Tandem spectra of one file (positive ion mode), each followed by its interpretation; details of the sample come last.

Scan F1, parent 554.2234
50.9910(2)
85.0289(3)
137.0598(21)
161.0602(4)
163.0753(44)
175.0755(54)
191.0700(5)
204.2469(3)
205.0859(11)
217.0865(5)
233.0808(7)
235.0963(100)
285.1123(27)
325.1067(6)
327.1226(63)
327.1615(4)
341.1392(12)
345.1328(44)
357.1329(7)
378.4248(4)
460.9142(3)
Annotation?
Ion C26H36NO12+, likely [M+NH4]+ of C26H32O12; structure open. Elutes at 4.8 min.
Assigned peaks: 357.1329: C20H21O6+ | 345.1328: C19H21O6+ | 341.1392: C20H21O5+ | 327.1226: C19H19O5+ | 285.1123: C17H17O4+ | 235.0963: C13H15O4+ | 233.0808: C13H13O4+ | 217.0865: C13H13O3+ | 205.0859: C12H13O3+ | 191.0700: C11H11O3+ | 175.0755: C11H11O2+ | 163.0753: C10H11O2+ | 137.0598: C8H9O2+
Possible structures for C26H32O12 [M+NH4]+ (probability): COc1cc(C2Oc3c(OC)cc(CCC(=O)O)cc3C2COC2OC(CO)C(O)C(O)C2O)ccc1O (in silico) 8% | 1-Hydroxypinoresinol 1-O-glucoside, COc1cc(C2OCC3(OC4OC(CO)C(O)C(O)C4O)C(c4ccc(O)c(OC)c4)OCC23)ccc1O 6% | other 86%

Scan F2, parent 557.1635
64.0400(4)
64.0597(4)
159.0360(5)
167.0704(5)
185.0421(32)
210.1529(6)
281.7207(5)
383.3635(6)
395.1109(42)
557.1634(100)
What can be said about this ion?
Composition C26H30NaO12+; not identified further. Elutes at 4.8 min.
Assigned peaks: 557.1634: precursor | 395.1109: C20H20NaO7+ | 185.0421: C6H10NaO5+ | 167.0704: C9H11O3+
Possible structures for C26H30O12 [M+Na]+ (probability): COc1cc(CC2C(=O)OCC2C(=O)c2ccc(OC3OC(CO)C(O)C(O)C3O)c(OC)c2)ccc1O 17% | other 83%

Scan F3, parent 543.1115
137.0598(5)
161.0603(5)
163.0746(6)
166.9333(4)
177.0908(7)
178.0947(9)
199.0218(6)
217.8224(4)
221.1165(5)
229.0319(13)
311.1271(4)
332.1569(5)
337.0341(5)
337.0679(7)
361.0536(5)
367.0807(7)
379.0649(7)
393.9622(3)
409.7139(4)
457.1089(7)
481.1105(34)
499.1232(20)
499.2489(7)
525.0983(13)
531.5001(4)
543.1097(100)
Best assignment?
Ion C24H24NaO13+, likely [M+Na]+ of C24H24O13; structure open. Elutes at 4.7 min.
Assigned peaks: 543.1097: precursor | 499.1232: C23H24NaO11+ (loss of CO2) | 481.1105: C23H22NaO10+ (loss of CH2O3) | 379.0649: C15H16NaO10+ | 367.0807: C18H16NaO7+ | 361.0536: C15H14NaO9+ | 337.0679: C17H14NaO6+ | 311.1271: C17H20NaO4+ | 229.0319: C7H10NaO7+ | 199.0218: C6H8NaO6+ | 177.0908: C11H13O2+ | 161.0603: C10H9O2+ | 137.0598: C8H9O2+
Possible structures for C24H24O13 [M+Na]+ (probability): O=C(O)CC(=O)OCC1OC(c2c(O)cc(O)c3c2OC(c2ccc(O)cc2)CC3=O)C(O)C(O)C1O (in silico) 19% | O=C(O)CC(=O)OCC1OC(Oc2cc(O)c3c(c2)OC(c2ccc(O)cc2)CC3=O)C(O)C(O)C1O 5% | other 76%

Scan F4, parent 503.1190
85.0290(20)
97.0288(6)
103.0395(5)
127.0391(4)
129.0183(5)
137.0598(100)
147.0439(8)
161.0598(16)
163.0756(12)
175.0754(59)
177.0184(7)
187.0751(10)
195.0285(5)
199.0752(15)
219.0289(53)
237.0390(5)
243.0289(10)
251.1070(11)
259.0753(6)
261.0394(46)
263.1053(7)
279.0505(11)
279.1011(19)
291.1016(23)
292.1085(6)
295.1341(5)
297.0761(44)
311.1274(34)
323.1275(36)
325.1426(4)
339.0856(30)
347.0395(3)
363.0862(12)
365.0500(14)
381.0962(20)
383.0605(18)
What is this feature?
Ion formula probably C24H23O12+. Elutes at 4.7 min.
Assigned peaks: 383.0605: C16H15O11+ | 381.0962: C21H17O7+ | 365.0500: C16H13O10+ | 363.0862: C21H15O6+ | 323.1275: C20H19O4+ | 311.1274: C19H19O4+ | 297.0761: C17H13O5+ | 295.1341: C19H19O3+ | 291.1016: C19H15O3+ | 279.1011: C18H15O3+ | 279.0505: C13H11O7+ | 261.0394: C13H9O6+ | 259.0753: C18H11O2+ | 251.1070: C17H15O2+ | 243.0289: C13H7O5+ | 237.0390: C11H9O6+ | 219.0289: C11H7O5+ | 199.0752: C13H11O2+ | 195.0285: C9H7O5+ | 187.0751: C12H11O2+ | 177.0184: C9H5O4+ | 175.0754: C11H11O2+ | 163.0756: C10H11O2+ | 161.0598: C10H9O2+ | 147.0439: C9H7O2+ | 137.0598: C8H9O2+ | 129.0183: C5H5O4+ | 127.0391: C6H7O3+ | 103.0395: C4H7O3+ | 97.0288: C5H5O2+ | 85.0290: C4H5O2+

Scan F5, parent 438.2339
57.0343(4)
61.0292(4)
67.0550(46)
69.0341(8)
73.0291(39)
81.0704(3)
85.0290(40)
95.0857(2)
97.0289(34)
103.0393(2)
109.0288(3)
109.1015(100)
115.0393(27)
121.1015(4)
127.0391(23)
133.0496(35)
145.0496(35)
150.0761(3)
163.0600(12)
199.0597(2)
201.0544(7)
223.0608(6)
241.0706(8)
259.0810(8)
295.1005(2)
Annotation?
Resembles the [M+NH4]+ spectrum of 1-Octen-3-yl primeveroside (C=CC(CCCCC)OC1OC(COC2OCC(O)C(O)C2O)C(O)C(O)C1O, m/z 440.2490); the precursor differs by -H2. Ion C19H36NO10+, neutral C19H32O10. Treat the relationship as a lead only. Elutes at 4.8 min.
Assigned peaks: 223.0608: C11H11O5+ | 163.0600: C6H11O5+ | 150.0761: C5H12NO4+ | 145.0496: C6H9O4+ | 133.0496: C5H9O4+ | 127.0391: C6H7O3+ | 115.0393: C5H7O3+ | 109.1015: C8H13+ | 109.0288: C6H5O2+ | 97.0289: C5H5O2+ | 85.0290: C4H5O2+ | 81.0704: C6H9+ | 73.0291: C3H5O2+ | 69.0341: C4H5O+ | 67.0550: C5H7+ | 61.0292: C2H5O2+ | 57.0343: C3H5O+

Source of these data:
Organism or sample type: Pyrrosia lingua
Instrument: Orbitrap Fusion
Material: leaf
Setting: botanical garden, adult live plants
Data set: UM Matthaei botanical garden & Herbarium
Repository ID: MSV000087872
